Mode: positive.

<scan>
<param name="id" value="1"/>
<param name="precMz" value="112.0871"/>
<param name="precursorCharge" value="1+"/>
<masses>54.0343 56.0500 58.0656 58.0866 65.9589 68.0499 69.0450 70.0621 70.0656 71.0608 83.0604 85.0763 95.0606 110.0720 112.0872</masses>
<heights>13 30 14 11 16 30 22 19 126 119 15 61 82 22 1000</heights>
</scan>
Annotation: Ion formula C5H10N3+; adduct and structure open. Retention 8.2 min.
Annotated peaks: 54.0343: C3H4N+ | 56.0500: C3H6N+ | 58.0656: C3H8N+ | 68.0499: C4H6N+ | 69.0450: C3H5N2+ | 70.0656: C4H8N+ | 71.0608: C3H7N2+ | 83.0604: C4H7N2+ | 85.0763: C4H9N2+ | 95.0606: C5H7N2+ | 112.0872: C5H10N3+ (precursor)

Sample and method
Sample origin: Homo sapiens
Mass spectrometer: Q Exactive
Preparation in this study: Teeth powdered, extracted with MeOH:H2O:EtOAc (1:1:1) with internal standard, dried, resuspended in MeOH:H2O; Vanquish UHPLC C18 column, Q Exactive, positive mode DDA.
Material: tooth crown (enamel and dentin)
Treatment: peroxymonosulfate bleaching
Method: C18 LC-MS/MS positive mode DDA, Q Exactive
Title: phase 3 300 human teeth samples
MassIVE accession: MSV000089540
